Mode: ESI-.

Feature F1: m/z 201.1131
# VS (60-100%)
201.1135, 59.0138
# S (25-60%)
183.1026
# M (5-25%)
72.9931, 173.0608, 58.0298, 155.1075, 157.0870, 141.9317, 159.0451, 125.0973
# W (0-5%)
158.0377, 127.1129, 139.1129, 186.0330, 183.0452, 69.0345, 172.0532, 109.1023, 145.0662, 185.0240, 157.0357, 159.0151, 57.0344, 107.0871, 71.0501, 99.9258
Ion formula C10H17O4-; adduct and structure open. Collision energy 27.5.
Peaks: 59.0138: C2H3O2-; 69.0345: C4H5O-; 72.9931: C2HO3-; 125.0973: C8H13O- (loss of C2H4O3); 127.1129: C8H15O- (loss of C2H2O3); 139.1129: C9H15O- (loss of CH2O3); 155.1075: C9H15O2- (loss of CH2O2); 157.0870: C8H13O3- (loss of C2H4O); 183.1026: C10H15O3- (loss of H2O); 201.1135: precursor

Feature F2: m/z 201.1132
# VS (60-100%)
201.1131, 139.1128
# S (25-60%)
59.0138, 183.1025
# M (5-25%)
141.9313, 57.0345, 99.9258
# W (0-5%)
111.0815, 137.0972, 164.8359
[M-H]- of C10H18O4. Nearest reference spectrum Sebacic acid, O=C(O)CCCCCCCCC(=O)O; the fit is partial, so an isomer is as likely. Shorthand FA 10:1;O2. Class: Fatty Acyls. Collision energy 27.5.
Peaks: 57.0345: C3H5O-; 111.0815: C7H11O- (loss of C3H6O3); 137.0972: C9H13O- (loss of CH2O2 + H2O); 139.1128: C9H15O- (loss of CH2O3); 183.1025: C10H15O3- (loss of H2O); 201.1131: precursor

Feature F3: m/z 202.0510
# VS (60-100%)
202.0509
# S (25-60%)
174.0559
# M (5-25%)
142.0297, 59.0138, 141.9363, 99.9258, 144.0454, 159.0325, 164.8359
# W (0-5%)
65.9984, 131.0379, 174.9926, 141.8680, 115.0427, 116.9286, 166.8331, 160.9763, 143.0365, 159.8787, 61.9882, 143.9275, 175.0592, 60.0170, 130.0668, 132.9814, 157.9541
Ion formula C11H8NO3-; adduct and structure open. Collision energy 27.5.
Peaks: 59.0138: C2H3O2-; 65.9984: C3NO-; 131.0379: C8H5NO-•; 144.0454: C9H6NO- (loss of C2H2O2); 159.0325: C9H5NO2-•; 174.0559: C10H8NO2- (loss of CO); 202.0509: precursor

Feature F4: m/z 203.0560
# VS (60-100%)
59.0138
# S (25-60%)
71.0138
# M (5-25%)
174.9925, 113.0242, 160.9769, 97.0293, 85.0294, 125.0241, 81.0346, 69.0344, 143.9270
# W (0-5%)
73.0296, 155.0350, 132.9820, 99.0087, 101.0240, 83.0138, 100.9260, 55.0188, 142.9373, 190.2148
Ion formula C8H11O6-; adduct and structure open. Collision energy 27.5.
Peaks: 59.0138: C2H3O2-; 69.0344: C4H5O-; 71.0138: C3H3O2-; 73.0296: C3H5O2-; 81.0346: C5H5O-; 85.0294: C4H5O2-; 97.0293: C5H5O2-; 113.0242: C5H5O3- (loss of C3H6O3); 125.0241: C6H5O3- (loss of C2H6O3); 155.0350: C7H7O4- (loss of CH4O2)
Structure candidates for C8H12O6 [M-H]-, most likely first: 10% CC(=O)OC1C2OCC(O2)C(O)C1O; 10% CC(=O)OC1C(O)C2COC(O2)C1O; 80% not listed

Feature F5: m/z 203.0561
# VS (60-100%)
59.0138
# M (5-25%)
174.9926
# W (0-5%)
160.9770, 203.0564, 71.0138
Ion formula C8H11O6-; adduct and structure open. Collision energy 27.5.
Peaks: 59.0138: C2H3O2-; 203.0564: precursor
Structure candidates for C8H12O6 [M-H]-, most likely first: 10% CC(=O)OC1C2OCC(O2)C(O)C1O; 10% CC(=O)OC1C(O)C2COC(O2)C1O; 80% not listed

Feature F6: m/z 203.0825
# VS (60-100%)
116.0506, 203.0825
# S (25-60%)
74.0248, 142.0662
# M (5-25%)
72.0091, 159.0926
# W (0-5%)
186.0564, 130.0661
[M-H]- of Tryptophan (C11H12N2O2); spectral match. NC(Cc1c[nH]c2ccccc12)C(=O)O. Compound class: Organoheterocyclic compounds > Indoles and derivatives. Collision energy 27.5.
Peaks: 72.0091: C2H2NO2-; 74.0248: C2H4NO2- glycinate; 116.0506: C8H6N- (*c1c[nH]c2ccccc12); 130.0661: C9H8N- (*Cc1c[nH]c2ccccc12); 142.0662: C10H8N- (loss of CH3NO2); 159.0926: C10H11N2- (loss of CO2); 186.0564: C11H8NO2- (loss of NH3); 203.0825: precursor

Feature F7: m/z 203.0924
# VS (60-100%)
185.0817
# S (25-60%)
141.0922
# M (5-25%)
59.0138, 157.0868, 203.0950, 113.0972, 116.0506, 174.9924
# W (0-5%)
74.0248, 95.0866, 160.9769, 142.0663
Ion formula C9H15O5-; adduct and structure open. Collision energy 27.5.
Peaks: 59.0138: C2H3O2-; 113.0972: C7H13O- (loss of C2H2O4); 141.0922: C8H13O2- (loss of CH2O3); 157.0868: C8H13O3- (loss of CH2O2); 185.0817: C9H13O4- (loss of H2O)

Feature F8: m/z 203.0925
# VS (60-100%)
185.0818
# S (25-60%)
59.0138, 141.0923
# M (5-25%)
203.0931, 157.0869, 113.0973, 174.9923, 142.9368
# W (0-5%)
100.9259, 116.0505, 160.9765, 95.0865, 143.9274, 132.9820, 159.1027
Ion formula C9H15O5-; adduct and structure open. Collision energy 27.5.
Peaks: 59.0138: C2H3O2-; 113.0973: C7H13O- (loss of C2H2O4); 141.0923: C8H13O2- (loss of CH2O3); 157.0869: C8H13O3- (loss of CH2O2); 185.0818: C9H13O4- (loss of H2O); 203.0931: precursor

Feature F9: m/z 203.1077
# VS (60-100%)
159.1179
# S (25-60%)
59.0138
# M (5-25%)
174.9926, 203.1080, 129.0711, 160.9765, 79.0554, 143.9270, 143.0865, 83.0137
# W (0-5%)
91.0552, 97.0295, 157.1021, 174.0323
Ion C13H15O2-, likely [M-H]- of C13H16O2; structure open. Collision energy 27.5.
Peaks: 59.0138: C2H3O2-; 79.0554: C6H7-; 83.0137: C4H3O2-; 129.0711: C10H9- (loss of C3H6O2); 143.0865: C11H11- (loss of C2H4O2); 159.1179: C12H15- (loss of CO2); 203.1080: precursor

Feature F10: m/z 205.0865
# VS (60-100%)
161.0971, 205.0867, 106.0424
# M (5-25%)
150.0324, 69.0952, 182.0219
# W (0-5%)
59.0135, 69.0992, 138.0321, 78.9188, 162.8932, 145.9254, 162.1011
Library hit: 4-hydroxy-3-(3-methylbut-2-enyl)benzoic acid; C12H14O3; [M-H]-; CC(C)=CCc1cc(C(=O)O)ccc1O. (Benzenoids > Benzene and substituted derivatives). Collision energy 27.5.
Peaks: 106.0424: C7H6O-•; 150.0324: C8H6O3-•; 161.0971: C11H13O- (loss of CO2); 205.0867: precursor

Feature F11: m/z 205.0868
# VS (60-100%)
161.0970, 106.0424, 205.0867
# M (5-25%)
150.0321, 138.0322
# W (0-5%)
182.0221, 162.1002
Level 2: 4-hydroxy-3-(3-methylbut-2-enyl)benzoic acid | C12H14O3 | [M-H]- | c1cc(C(=O)O)cc(CC=C(C)C)c1O. Compound class: Benzene and substituted derivatives. Collision energy 27.5.
Peaks: 106.0424: C7H6O-•; 161.0970: C11H13O- (loss of CO2); 205.0867: precursor

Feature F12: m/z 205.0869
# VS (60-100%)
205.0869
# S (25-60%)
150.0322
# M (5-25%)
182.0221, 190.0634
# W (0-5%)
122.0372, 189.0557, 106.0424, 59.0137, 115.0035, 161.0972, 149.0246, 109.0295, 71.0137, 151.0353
Ion C12H13O3-, likely [M-H]- of C12H14O3; structure open. Likely class: Organooxygen compounds. Collision energy 27.5.
Peaks: 150.0322: C8H6O3-•; 189.0557: C11H9O3- (loss of CH4); 190.0634: C11H10O3-•; 205.0869: precursor
Structure candidates for C12H14O3 [M-H]-, most likely first: 5% 2,4-dihydroxy-5-(3-methylbut-2-enyl)benzaldehyde, CC(C)=CCc1cc(C=O)c(O)cc1O; 5% CC(C)=CCC1=C(O)C(C)=CC(=O)C1=O; 3% CC(C)=CCc1c(O)cc(C=O)cc1O (in silico); 3% 2,4-dihydroxy-3-(3-methylbut-2-enyl)benzaldehyde, CC(C)=CCc1c(O)ccc(C=O)c1O (in silico); 84% not listed

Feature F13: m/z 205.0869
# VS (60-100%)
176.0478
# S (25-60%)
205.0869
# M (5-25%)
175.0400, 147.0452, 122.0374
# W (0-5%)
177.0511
Ion C12H13O3-, likely [M-H]- of C12H14O3; structure open. Collision energy 27.5.
Peaks: 147.0452: C9H7O2- (loss of C3H6O); 175.0400: C10H7O3- (loss of C2H6); 176.0478: C10H8O3-•; 205.0869: precursor

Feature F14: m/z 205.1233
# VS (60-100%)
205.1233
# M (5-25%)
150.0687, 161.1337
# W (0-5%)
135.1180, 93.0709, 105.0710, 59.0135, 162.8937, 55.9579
Ion formula C13H17O2-; adduct and structure open. Collision energy 27.5.
Peaks: 59.0135: C2H3O2-; 93.0709: C7H9-; 105.0710: C8H9-; 135.1180: C10H15- (loss of C3H2O2); 150.0687: C9H10O2-•; 161.1337: C12H17- (loss of CO2); 205.1233: precursor

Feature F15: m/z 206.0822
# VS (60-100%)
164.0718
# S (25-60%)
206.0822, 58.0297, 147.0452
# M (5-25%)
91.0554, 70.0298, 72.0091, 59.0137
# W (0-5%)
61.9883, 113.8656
Level 2: N-acetylphenylalanine | C11H13NO3 | [M-H]- | CC(=O)NC(Cc1ccccc1)C(=O)O. Compound class: Organic acids and derivatives / Carboxylic acids and derivatives. Collision energy 27.5.
Peaks: 58.0297: C2H4NO-; 70.0298: C3H4NO-; 72.0091: C2H2NO2-; 91.0554: C7H7- (*Cc1ccccc1); 147.0452: C9H7O2- (*C(Cc1ccccc1)C(=O)O); 164.0718: C9H10NO2- (loss of C2H2O); 206.0822: precursor

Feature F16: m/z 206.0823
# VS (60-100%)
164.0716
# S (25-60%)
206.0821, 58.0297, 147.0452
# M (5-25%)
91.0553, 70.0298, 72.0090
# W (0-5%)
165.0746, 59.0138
[M-H]- of N-acetylphenylalanine (C11H13NO3); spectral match. CC(=O)NC(Cc1ccccc1)C(=O)O. Belongs to Carboxylic acids and derivatives. Collision energy 27.5.
Peaks: 58.0297: C2H4NO-; 70.0298: C3H4NO-; 72.0090: C2H2NO2-; 91.0553: C7H7- (*Cc1ccccc1); 147.0452: C9H7O2- (*C(Cc1ccccc1)C(=O)O); 164.0716: C9H10NO2- (loss of C2H2O); 206.0821: precursor

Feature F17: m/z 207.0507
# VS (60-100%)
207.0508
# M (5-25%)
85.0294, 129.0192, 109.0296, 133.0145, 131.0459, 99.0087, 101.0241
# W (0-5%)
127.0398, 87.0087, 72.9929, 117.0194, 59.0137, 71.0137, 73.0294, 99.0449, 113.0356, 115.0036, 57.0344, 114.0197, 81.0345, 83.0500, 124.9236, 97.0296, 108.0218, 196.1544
Ion formula C7H11O7-; adduct and structure open. Collision energy 27.5.
Peaks: 57.0344: C3H5O-; 59.0137: C2H3O2-; 71.0137: C3H3O2-; 72.9929: C2HO3-; 73.0294: C3H5O2-; 81.0345: C5H5O-; 83.0500: C5H7O-; 85.0294: C4H5O2-; 87.0087: C3H3O3-; 97.0296: C5H5O2-; 99.0087: C4H3O3-; 99.0449: C5H7O2-; 101.0241: C4H5O3-; 109.0296: C6H5O2- (loss of CH6O5); 115.0036: C4H3O4- (loss of C3H8O3); 117.0194: C4H5O4- (loss of C3H6O3); 127.0398: C6H7O3- (loss of CH4O4); 129.0192: C5H5O4- (loss of C2H6O3); 133.0145: C4H5O5- (loss of C3H6O2); 207.0508: precursor

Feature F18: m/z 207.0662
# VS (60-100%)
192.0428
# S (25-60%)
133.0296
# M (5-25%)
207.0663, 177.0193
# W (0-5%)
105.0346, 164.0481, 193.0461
[M-H]- of Methyl ferulate (C11H12O4); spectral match. COC(=O)C=Cc1ccc(O)c(OC)c1. Belongs to Phenylpropanoids and polyketides / Cinnamic acids and derivatives. Collision energy 27.5.
Peaks: 105.0346: C7H5O-; 133.0296: C8H5O2- (loss of C3H6O2); 177.0193: C9H5O4- (loss of C2H6); 192.0428: C10H8O4-•; 207.0663: precursor

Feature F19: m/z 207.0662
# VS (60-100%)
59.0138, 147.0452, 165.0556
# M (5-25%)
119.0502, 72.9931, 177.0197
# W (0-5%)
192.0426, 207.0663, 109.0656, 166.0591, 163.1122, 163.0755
Ion formula C11H11O4-; adduct and structure open. Collision energy 27.5.
Peaks: 59.0138: C2H3O2-; 72.9931: C2HO3-; 119.0502: C8H7O- (loss of C3H4O3); 147.0452: C9H7O2- (loss of C2H4O2); 165.0556: C9H9O3- (loss of C2H2O); 177.0197: C9H5O4- (loss of C2H6); 207.0663: precursor

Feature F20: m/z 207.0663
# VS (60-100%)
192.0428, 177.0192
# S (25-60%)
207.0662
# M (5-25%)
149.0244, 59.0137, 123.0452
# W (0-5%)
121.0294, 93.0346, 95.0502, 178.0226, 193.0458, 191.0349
Putatively Sinapaldehyde (C11H12O4, [M-H]-): COc1cc(C=CC=O)cc(OC)c1O. Belongs to Benzenoids / Phenols. Collision energy 27.5.
Peaks: 121.0294: C7H5O2- (loss of C4H6O2); 123.0452: C7H7O2- (loss of C4H4O2); 149.0244: C8H5O3- (loss of C3H6O); 177.0192: C9H5O4- (loss of C2H6); 191.0349: C10H7O4- (loss of CH4); 192.0428: C10H8O4-•; 207.0662: precursor

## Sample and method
Species named by the depositors: Stemona japonica
Instrument: Q Exactive
Study: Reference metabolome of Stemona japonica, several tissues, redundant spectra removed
